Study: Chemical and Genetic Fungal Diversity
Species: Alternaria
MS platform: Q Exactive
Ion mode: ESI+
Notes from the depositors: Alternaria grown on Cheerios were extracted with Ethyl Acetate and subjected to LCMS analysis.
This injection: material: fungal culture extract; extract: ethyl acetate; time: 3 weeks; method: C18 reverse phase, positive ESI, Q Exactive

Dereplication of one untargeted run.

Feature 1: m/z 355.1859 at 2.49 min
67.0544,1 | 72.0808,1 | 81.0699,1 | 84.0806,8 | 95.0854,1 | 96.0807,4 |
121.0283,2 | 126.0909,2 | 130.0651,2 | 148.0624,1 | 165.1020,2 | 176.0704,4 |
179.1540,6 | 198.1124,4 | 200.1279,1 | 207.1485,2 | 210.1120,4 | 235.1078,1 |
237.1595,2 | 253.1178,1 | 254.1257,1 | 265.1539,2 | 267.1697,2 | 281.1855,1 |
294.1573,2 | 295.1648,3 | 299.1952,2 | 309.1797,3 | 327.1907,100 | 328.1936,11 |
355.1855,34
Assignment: Ion formula C17H27N2O6+; adduct and structure open. Confidence 0.99.
Peak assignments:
- 355.1855 precursor
- 327.1907 C16H27N2O5+ loss of CO
- 210.1120 C11H16NO3+
- 179.1540 C11H19N2+
- 96.0807 C6H10N+
- 84.0806 C5H10N+

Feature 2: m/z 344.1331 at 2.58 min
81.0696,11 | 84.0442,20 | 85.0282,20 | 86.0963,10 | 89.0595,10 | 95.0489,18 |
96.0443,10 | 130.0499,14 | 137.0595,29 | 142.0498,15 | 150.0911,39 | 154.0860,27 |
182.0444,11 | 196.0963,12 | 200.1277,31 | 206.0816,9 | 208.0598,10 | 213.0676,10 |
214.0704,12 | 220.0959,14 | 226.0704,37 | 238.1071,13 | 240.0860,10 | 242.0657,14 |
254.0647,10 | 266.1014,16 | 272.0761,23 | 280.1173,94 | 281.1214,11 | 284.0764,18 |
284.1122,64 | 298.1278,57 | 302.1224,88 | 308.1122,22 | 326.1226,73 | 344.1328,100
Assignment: C15H22NO8+; most likely C15H21NO8 as [M+H]+. No structure assigned. Confidence 0.84.
Peak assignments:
- 344.1328 precursor
- 326.1226 C15H20NO7+ loss of H2O
- 308.1122 C15H18NO6+ loss of 2 H2O
- 302.1224 C13H20NO7+ loss of C2H2O
- 298.1278 C14H20NO6+ loss of CH2O2
- 284.1122 C13H18NO6+ loss of C2H4O2
- 284.0764 C12H14NO7+ loss of C3H8O
- 280.1173 C14H18NO5+ loss of CH2O2 + H2O
- 272.0761 C11H14NO7+ loss of C4H8O
- 266.1014 C13H16NO5+ loss of C2H6O3
- 254.0647 C11H12NO6+ loss of C4H10O2
- 242.0657 C10H12NO6+
- 240.0860 C11H14NO5+
- 238.1071 C12H16NO4+
- 226.0704 C10H12NO5+
- 220.0959 C12H14NO3+
- 214.0704 C9H12NO5+
- 208.0598 C10H10NO4+
- 206.0816 C11H12NO3+
- 200.1277 C10H18NO3+
- 196.0963 C10H14NO3+
- 182.0444 C8H8NO4+
- 154.0860 C8H12NO2+
- 150.0911 C9H12NO+
- 142.0498 C6H8NO3+
- 137.0595 C8H9O2+
- 130.0499 C5H8NO3+
- 96.0443 C5H6NO+
- 95.0489 C6H7O+
- 89.0595 C4H9O2+
- 86.0963 C5H12N+
- 85.0282 C4H5O2+
- 84.0442 C4H6NO+
- 81.0696 C6H9+

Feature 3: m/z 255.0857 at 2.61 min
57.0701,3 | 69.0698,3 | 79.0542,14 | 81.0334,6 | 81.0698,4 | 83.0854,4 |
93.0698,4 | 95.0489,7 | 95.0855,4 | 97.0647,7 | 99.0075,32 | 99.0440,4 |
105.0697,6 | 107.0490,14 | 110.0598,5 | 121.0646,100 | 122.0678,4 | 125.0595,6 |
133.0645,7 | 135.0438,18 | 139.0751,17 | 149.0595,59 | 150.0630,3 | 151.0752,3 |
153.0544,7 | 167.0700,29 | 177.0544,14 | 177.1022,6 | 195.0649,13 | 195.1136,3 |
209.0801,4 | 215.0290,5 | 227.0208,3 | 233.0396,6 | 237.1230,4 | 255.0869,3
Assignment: C12H15O6+; most likely C12H14O6 as [M+H]+. No structure assigned. Confidence 0.85.
Peak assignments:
- 255.0869 precursor
- 209.0801 C11H13O4+ loss of CH2O2
- 195.0649 C10H11O4+ loss of C2H4O2
- 177.0544 C10H9O3+ loss of C2H6O3
- 167.0700 C9H11O3+ loss of C3H4O3
- 153.0544 C8H9O3+
- 149.0595 C9H9O2+
- 139.0751 C8H11O2+
- 135.0438 C8H7O2+
- 133.0645 C9H9O+
- 125.0595 C7H9O2+
- 121.0646 C8H9O+
- 107.0490 C7H7O+
- 105.0697 C8H9+
- 99.0075 C4H3O3+
- 97.0647 C6H9O+
- 95.0489 C6H7O+
- 93.0698 C7H9+
- 81.0334 C5H5O+
- 79.0542 C6H7+

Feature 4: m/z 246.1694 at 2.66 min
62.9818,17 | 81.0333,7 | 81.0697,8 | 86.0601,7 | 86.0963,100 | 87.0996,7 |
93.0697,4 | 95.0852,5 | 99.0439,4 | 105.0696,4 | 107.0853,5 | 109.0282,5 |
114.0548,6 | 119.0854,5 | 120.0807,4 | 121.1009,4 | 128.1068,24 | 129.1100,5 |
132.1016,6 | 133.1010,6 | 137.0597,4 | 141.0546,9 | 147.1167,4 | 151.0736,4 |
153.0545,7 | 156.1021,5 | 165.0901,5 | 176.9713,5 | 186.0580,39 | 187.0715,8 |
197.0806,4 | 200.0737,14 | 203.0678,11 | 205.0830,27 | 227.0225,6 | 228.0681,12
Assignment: Ion formula C12H24NO4+; adduct and structure open. Confidence 0.99.
Peak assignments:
- 165.0901 C10H13O2+ loss of C2H11NO2
- 156.1021 C8H14NO2+ loss of C4H10O2
- 133.1010 C10H13+
- 132.1016 C6H14NO2+
- 128.1068 C7H14NO+
- 120.0807 C8H10N+
- 119.0854 C9H11+
- 114.0548 C5H8NO2+
- 109.0282 C6H5O2+
- 107.0853 C8H11+
- 99.0439 C5H7O2+
- 95.0852 C7H11+
- 86.0963 C5H12N+
- 86.0601 C4H8NO+
- 81.0697 C6H9+
- 81.0333 C5H5O+

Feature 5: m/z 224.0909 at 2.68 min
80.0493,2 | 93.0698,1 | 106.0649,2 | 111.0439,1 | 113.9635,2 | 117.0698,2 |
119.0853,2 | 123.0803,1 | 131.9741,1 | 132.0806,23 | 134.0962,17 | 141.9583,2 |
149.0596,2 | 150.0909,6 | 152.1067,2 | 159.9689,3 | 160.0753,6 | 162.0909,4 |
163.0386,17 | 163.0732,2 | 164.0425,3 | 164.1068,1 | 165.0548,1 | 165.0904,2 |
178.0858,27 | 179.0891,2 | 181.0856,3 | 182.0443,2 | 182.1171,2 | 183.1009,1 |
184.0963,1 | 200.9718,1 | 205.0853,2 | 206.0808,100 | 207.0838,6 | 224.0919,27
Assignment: C11H14NO4+; most likely C11H13NO4 as [M+H]+. No structure assigned. Confidence 0.85.
Peak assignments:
- 224.0919 precursor
- 206.0808 C11H12NO3+ loss of H2O
- 178.0858 C10H12NO2+ loss of CH2O2
- 163.0386 C9H7O3+ loss of C2H7NO
- 162.0909 C10H12NO+ loss of CH2O3
- 160.0753 C10H10NO+ loss of CH2O2 + H2O
- 150.0909 C9H12NO+ loss of C2H2O3
- 134.0962 C9H12N+ loss of C2H2O4
- 132.0806 C9H10N+ loss of C2H4O4

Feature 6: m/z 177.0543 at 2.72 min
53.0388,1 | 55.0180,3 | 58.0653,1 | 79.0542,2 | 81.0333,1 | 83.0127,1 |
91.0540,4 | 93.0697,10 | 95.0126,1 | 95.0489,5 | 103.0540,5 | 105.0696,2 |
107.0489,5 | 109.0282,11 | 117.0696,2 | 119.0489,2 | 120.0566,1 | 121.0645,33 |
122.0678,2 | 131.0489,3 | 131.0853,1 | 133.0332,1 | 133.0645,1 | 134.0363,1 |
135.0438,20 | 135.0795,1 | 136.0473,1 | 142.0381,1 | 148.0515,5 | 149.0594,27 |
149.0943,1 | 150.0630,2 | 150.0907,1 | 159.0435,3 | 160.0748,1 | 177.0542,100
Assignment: Ion formula C10H9O3+; adduct and structure open. Confidence 1.00.
Peak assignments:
- 177.0542 precursor
- 159.0435 C10H7O2+ loss of H2O
- 149.0594 C9H9O2+ loss of CO
- 148.0515 C9H8O2+•
- 135.0438 C8H7O2+ loss of C2H2O
- 131.0489 C9H7O+ loss of CH2O2
- 121.0645 C8H9O+ loss of C2O2
- 119.0489 C8H7O+ loss of C2H2O2
- 109.0282 C6H5O2+ loss of C4H4O
- 107.0489 C7H7O+ loss of C3H2O2
- 105.0696 C8H9+ loss of C2O3
- 103.0540 C8H7+ loss of C2H2O3
- 95.0489 C6H7O+ loss of C4H2O2
- 93.0697 C7H9+ loss of C3O3
- 91.0540 C7H7+ loss of C3H2O3
- 81.0333 C5H5O+ loss of C5H4O2
- 79.0542 C6H7+ loss of C4H2O3
- 55.0180 C3H3O+

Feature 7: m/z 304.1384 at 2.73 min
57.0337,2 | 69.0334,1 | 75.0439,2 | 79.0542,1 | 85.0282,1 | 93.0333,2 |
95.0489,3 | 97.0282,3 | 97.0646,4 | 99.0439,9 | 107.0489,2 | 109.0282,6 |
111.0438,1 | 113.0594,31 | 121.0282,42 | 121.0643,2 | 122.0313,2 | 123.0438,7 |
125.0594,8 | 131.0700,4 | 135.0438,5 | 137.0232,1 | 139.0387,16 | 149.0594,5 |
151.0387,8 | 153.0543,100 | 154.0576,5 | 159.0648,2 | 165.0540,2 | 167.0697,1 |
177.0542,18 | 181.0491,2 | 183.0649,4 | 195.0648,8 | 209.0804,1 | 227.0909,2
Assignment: C13H22NO7+; most likely C13H18O7 as [M+NH4]+. No structure assigned. Confidence 1.00.
Peak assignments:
- 195.0648 C10H11O4+
- 177.0542 C10H9O3+
- 153.0543 C8H9O3+
- 151.0387 C8H7O3+
- 149.0594 C9H9O2+
- 139.0387 C7H7O3+
- 135.0438 C8H7O2+
- 125.0594 C7H9O2+
- 123.0438 C7H7O2+
- 121.0282 C7H5O2+
- 113.0594 C6H9O2+
- 109.0282 C6H5O2+
- 99.0439 C5H7O2+

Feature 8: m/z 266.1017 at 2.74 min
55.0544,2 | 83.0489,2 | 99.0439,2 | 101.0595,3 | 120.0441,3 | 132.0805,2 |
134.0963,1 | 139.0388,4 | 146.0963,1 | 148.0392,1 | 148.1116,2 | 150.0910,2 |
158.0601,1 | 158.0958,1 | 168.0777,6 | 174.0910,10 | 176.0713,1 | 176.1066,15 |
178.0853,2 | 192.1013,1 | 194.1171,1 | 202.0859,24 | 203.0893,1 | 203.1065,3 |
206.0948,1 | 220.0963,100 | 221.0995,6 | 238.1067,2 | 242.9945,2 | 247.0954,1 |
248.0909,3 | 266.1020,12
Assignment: C13H16NO5+; most likely C13H15NO5 as [M+H]+. No structure assigned. Confidence 0.88.
Peak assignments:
- 266.1020 precursor
- 220.0963 C12H14NO3+ loss of CH2O2
- 202.0859 C12H12NO2+ loss of CH2O2 + H2O
- 176.1066 C11H14NO+ loss of C2H2O4
- 174.0910 C11H12NO+ loss of C2H4O4
Ranked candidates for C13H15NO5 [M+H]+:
- CC1(C)CC(=O)C2=C(C1)NC=C(C(=O)O)C2C(=O)O: 14%
- other: 86%

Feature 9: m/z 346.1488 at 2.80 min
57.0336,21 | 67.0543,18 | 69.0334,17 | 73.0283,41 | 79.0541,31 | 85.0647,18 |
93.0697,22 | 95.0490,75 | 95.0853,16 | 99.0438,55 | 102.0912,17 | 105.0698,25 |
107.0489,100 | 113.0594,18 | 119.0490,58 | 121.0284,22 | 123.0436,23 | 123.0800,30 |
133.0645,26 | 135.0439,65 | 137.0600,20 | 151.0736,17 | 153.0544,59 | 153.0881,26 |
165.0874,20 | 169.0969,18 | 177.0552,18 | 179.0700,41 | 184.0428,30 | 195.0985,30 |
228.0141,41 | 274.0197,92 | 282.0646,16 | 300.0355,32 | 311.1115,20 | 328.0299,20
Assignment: C15H24NO8+; most likely C15H20O8 as [M+NH4]+. No structure assigned. Confidence 0.96.
Peak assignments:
- 311.1115 C15H19O7+ loss of H2O + NH3
- 179.0700 C10H11O3+
- 177.0552 C10H9O3+
- 153.0544 C8H9O3+
- 137.0600 C8H9O2+
- 135.0439 C8H7O2+
- 133.0645 C9H9O+
- 123.0800 C8H11O+
- 123.0436 C7H7O2+
- 121.0284 C7H5O2+
- 119.0490 C8H7O+
- 113.0594 C6H9O2+
- 107.0489 C7H7O+
- 105.0698 C8H9+
- 99.0438 C5H7O2+
- 95.0853 C7H11+
- 95.0490 C6H7O+
- 93.0697 C7H9+
- 85.0647 C5H9O+
- 79.0541 C6H7+
- 73.0283 C3H5O2+
- 69.0334 C4H5O+
- 67.0543 C5H7+
- 57.0336 C3H5O+

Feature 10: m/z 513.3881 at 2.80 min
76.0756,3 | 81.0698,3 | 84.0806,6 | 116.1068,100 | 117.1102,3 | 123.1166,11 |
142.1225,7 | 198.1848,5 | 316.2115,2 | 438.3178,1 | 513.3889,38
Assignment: Ion formula C28H53N2O6+; adduct and structure open. Confidence 0.99.
Peak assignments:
- 513.3889 precursor
- 198.1848 C12H24NO+
- 142.1225 C8H16NO+
- 123.1166 C9H15+
- 116.1068 C6H14NO+
- 84.0806 C5H10N+

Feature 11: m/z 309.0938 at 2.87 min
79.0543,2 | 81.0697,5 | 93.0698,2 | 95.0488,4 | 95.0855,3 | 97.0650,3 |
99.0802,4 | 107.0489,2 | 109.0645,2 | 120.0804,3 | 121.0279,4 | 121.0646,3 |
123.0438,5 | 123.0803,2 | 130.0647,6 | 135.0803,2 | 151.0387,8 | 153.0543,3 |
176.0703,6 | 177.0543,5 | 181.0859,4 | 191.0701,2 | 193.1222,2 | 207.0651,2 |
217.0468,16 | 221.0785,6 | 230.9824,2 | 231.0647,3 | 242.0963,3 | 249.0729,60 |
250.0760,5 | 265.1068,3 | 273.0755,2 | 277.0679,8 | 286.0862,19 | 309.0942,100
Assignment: C13H18NaO7+; most likely C13H18O7 as [M+Na]+. No structure assigned. Confidence 0.95.
Peak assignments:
- 309.0942 precursor
- 277.0679 C12H14NaO6+ loss of CH4O
- 249.0729 C11H14NaO5+ loss of C2H4O2
- 231.0647 C13H11O4+ loss of H7NaO3
- 221.0785 C10H14NaO4+ loss of C3H4O3
- 217.0468 C10H10NaO4+ loss of C3H8O3
- 191.0701 C11H11O3+
- 181.0859 C10H13O3+
- 177.0543 C10H9O3+
- 153.0543 C8H9O3+
- 151.0387 C8H7O3+
- 123.0438 C7H7O2+
- 121.0646 C8H9O+
- 121.0279 C7H5O2+
- 99.0802 C6H11O+
- 97.0650 C6H9O+
- 95.0855 C7H11+
- 95.0488 C6H7O+
- 81.0697 C6H9+

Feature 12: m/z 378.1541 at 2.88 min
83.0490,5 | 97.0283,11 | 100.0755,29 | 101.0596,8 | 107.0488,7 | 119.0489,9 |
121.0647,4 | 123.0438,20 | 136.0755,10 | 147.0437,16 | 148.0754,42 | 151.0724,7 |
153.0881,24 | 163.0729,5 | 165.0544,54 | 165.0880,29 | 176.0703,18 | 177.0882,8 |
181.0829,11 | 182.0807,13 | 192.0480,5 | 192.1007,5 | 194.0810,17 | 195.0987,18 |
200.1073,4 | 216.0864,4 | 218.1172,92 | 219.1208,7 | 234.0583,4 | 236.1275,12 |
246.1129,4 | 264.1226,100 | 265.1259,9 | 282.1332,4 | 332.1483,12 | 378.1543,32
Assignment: C19H24NO7+; most likely C19H23NO7 as [M+H]+. No structure assigned. Confidence 0.98.
Peak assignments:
- 378.1543 precursor
- 332.1483 C18H22NO5+ loss of CH2O2
- 264.1226 C14H18NO4+
- 246.1129 C14H16NO3+
- 236.1275 C13H18NO3+
- 218.1172 C13H16NO2+
- 200.1073 C13H14NO+
- 194.0810 C10H12NO3+
- 192.1007 C11H14NO2+
- 182.0807 C9H12NO3+
- 176.0703 C10H10NO2+
- 165.0544 C9H9O3+
- 148.0754 C9H10NO+
- 147.0437 C9H7O2+
- 136.0755 C8H10NO+
- 123.0438 C7H7O2+
- 121.0647 C8H9O+
- 119.0489 C8H7O+
- 107.0488 C7H7O+
- 101.0596 C5H9O2+
- 100.0755 C5H10NO+
- 97.0283 C5H5O2+
- 83.0490 C5H7O+

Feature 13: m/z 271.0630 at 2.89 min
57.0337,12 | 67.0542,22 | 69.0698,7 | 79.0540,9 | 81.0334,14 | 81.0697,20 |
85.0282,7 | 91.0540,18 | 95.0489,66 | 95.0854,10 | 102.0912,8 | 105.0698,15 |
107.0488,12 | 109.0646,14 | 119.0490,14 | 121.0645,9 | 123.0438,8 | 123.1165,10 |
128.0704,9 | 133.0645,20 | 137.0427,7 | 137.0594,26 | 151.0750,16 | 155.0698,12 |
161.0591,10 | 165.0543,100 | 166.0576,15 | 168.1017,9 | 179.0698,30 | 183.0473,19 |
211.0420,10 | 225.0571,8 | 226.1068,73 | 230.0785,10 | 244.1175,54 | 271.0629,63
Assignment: Ion formula C12H15O5S+; adduct and structure open. Confidence 0.96.
Peak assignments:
- 271.0629 precursor
- 225.0571 C11H13O3S+ loss of CH2O2
- 211.0420 C10H11O3S+ loss of C2H4O2
- 183.0473 C9H11O2S+ loss of C3H4O3
- 179.0698 C10H11O3+ loss of C2H4O2S
- 165.0543 C9H9O3+
- 161.0591 C10H9O2+
- 155.0698 C8H11O3+
- 151.0750 C9H11O2+
- 137.0594 C8H9O2+
- 137.0427 C8H9S+
- 133.0645 C9H9O+
- 123.1165 C9H15+
- 123.0438 C7H7O2+
- 121.0645 C8H9O+
- 119.0490 C8H7O+
- 109.0646 C7H9O+
- 107.0488 C7H7O+
- 105.0698 C8H9+
- 95.0854 C7H11+
- 95.0489 C6H7O+
- 91.0540 C7H7+
- 85.0282 C4H5O2+
- 81.0697 C6H9+
- 81.0334 C5H5O+
- 79.0540 C6H7+
- 69.0698 C5H9+
- 67.0542 C5H7+
- 57.0337 C3H5O+

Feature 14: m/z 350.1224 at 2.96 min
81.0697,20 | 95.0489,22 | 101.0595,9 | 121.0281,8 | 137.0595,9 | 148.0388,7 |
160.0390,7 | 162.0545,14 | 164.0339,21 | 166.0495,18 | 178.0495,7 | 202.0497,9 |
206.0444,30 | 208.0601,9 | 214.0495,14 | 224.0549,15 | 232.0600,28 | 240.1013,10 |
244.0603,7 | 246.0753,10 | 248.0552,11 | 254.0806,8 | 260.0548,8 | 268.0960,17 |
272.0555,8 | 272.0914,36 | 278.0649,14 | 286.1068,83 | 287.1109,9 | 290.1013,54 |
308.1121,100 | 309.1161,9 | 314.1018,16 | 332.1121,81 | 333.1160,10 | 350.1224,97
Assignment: C17H20NO7+; most likely C17H19NO7 as [M+H]+. No structure assigned. Confidence 0.95.
Peak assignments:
- 350.1224 precursor
- 332.1121 C17H18NO6+ loss of H2O
- 314.1018 C17H16NO5+ loss of 2 H2O
- 308.1121 C15H18NO6+ loss of C2H2O
- 290.1013 C15H16NO5+ loss of C2H4O2
- 286.1068 C16H16NO4+ loss of CH2O2 + H2O
- 278.0649 C13H12NO6+ loss of C4H8O
- 272.0914 C15H14NO4+ loss of C2H6O3
- 272.0555 C14H10NO5+ loss of C3H10O2
- 268.0960 C16H14NO3+ loss of CH6O4
- 260.0548 C13H10NO5+ loss of C4H10O2
- 254.0806 C15H12NO3+ loss of C2H8O4
- 248.0552 C12H10NO5+
- 246.0753 C13H12NO4+
- 244.0603 C13H10NO4+
- 240.1013 C15H14NO2+
- 232.0600 C12H10NO4+
- 224.0549 C10H10NO5+
- 214.0495 C12H8NO3+
- 208.0601 C10H10NO4+
- 206.0444 C10H8NO4+
- 202.0497 C11H8NO3+
- 178.0495 C9H8NO3+
- 166.0495 C8H8NO3+
- 164.0339 C8H6NO3+
- 162.0545 C9H8NO2+
- 160.0390 C9H6NO2+
- 148.0388 C8H6NO2+
- 137.0595 C8H9O2+
- 121.0281 C7H5O2+
- 101.0595 C5H9O2+
- 95.0489 C6H7O+
- 81.0697 C6H9+

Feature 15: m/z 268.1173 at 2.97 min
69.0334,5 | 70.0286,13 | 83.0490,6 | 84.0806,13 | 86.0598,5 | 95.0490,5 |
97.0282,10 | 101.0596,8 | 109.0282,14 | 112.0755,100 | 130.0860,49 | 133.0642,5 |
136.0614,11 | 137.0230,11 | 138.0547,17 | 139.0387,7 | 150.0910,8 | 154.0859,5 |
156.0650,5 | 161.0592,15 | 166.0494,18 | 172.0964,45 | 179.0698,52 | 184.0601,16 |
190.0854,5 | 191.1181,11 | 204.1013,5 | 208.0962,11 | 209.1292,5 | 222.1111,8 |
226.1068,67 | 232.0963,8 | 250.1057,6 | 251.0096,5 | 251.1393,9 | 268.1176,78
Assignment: Ion formula C13H18NO5+; adduct and structure open. Confidence 0.99.
Peak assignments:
- 268.1176 precursor
- 232.0963 C13H14NO3+ loss of 2 H2O
- 226.1068 C11H16NO4+ loss of C2H2O
- 222.1111 C12H16NO3+ loss of CH2O2
- 208.0962 C11H14NO3+ loss of C2H4O2
- 204.1013 C12H14NO2+ loss of CH2O2 + H2O
- 190.0854 C11H12NO2+ loss of C2H6O3
- 184.0601 C8H10NO4+ loss of C5H8O
- 179.0698 C10H11O3+ loss of C3H7NO2
- 172.0964 C8H14NO3+ loss of C5H4O2
- 166.0494 C8H8NO3+
- 161.0592 C10H9O2+
- 156.0650 C7H10NO3+
- 154.0859 C8H12NO2+
- 150.0910 C9H12NO+
- 139.0387 C7H7O3+
- 138.0547 C7H8NO2+
- 137.0230 C7H5O3+
- 133.0642 C9H9O+
- 130.0860 C6H12NO2+
- 112.0755 C6H10NO+
- 109.0282 C6H5O2+
- 101.0596 C5H9O2+
- 97.0282 C5H5O2+
- 95.0490 C6H7O+
- 86.0598 C4H8NO+
- 84.0806 C5H10N+
- 83.0490 C5H7O+
- 70.0286 C3H4NO+
- 69.0334 C4H5O+

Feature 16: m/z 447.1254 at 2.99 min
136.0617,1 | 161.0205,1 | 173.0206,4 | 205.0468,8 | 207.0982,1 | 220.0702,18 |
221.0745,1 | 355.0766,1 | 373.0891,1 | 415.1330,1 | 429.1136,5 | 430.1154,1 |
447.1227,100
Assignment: C20H24NaO10+; most likely C20H24O10 as [M+Na]+. No structure assigned. Confidence 0.94.
Peak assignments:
- 447.1227 precursor
- 429.1136 C20H22NaO9+ loss of H2O
- 220.0702 C10H13NaO4+•
- 205.0468 C9H10NaO4+
- 173.0206 C8H6NaO3+
- 161.0205 C7H6NaO3+

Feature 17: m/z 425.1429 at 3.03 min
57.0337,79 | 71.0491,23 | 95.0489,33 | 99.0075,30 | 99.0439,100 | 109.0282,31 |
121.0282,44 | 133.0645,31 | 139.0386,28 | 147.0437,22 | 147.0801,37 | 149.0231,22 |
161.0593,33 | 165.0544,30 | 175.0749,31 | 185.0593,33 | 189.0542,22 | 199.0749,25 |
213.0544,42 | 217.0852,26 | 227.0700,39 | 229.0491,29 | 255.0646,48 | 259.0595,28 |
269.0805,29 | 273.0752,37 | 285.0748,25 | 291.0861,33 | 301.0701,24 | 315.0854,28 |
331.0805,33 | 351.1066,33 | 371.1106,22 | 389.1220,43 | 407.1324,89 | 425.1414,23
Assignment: Ion formula C20H25O10+; adduct and structure open. Confidence 0.99.
Peak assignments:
- 425.1414 precursor
- 407.1324 C20H23O9+ loss of H2O
- 389.1220 C20H21O8+ loss of 2 H2O
- 371.1106 C20H19O7+ loss of 3 H2O
- 351.1066 C17H19O8+ loss of C3H6O2
- 331.0805 C17H15O7+ loss of C3H10O3
- 315.0854 C17H15O6+
- 291.0861 C15H15O6+
- 273.0752 C15H13O5+
- 259.0595 C14H11O5+
- 229.0491 C13H9O4+
- 227.0700 C14H11O3+
- 217.0852 C13H13O3+
- 213.0544 C13H9O3+
- 199.0749 C13H11O2+
- 189.0542 C11H9O3+
- 185.0593 C12H9O2+
- 175.0749 C11H11O2+
- 165.0544 C9H9O3+
- 161.0593 C10H9O2+
- 149.0231 C8H5O3+
- 147.0801 C10H11O+
- 147.0437 C9H7O2+
- 139.0386 C7H7O3+
- 133.0645 C9H9O+
- 121.0282 C7H5O2+
- 109.0282 C6H5O2+
- 99.0439 C5H7O2+
- 99.0075 C4H3O3+
- 95.0489 C6H7O+
- 71.0491 C4H7O+
- 57.0337 C3H5O+

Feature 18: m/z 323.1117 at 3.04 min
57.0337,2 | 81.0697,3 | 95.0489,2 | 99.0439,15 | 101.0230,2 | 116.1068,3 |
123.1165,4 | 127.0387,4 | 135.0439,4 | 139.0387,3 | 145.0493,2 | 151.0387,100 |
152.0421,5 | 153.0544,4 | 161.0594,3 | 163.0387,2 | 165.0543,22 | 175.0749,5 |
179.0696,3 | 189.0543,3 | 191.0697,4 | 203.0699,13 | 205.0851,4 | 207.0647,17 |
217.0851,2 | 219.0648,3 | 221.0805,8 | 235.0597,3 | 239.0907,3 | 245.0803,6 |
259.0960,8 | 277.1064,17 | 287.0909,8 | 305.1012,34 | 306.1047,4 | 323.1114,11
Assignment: Ion formula C16H19O7+; adduct and structure open. Confidence 1.00.
Peak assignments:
- 323.1114 precursor
- 305.1012 C16H17O6+ loss of H2O
- 287.0909 C16H15O5+ loss of 2 H2O
- 277.1064 C15H17O5+ loss of CH2O2
- 259.0960 C15H15O4+ loss of CH2O2 + H2O
- 245.0803 C14H13O4+ loss of C2H6O3
- 221.0805 C12H13O4+
- 207.0647 C11H11O4+
- 205.0851 C12H13O3+
- 203.0699 C12H11O3+
- 175.0749 C11H11O2+
- 165.0543 C9H9O3+
- 151.0387 C8H7O3+
- 135.0439 C8H7O2+
- 99.0439 C5H7O2+
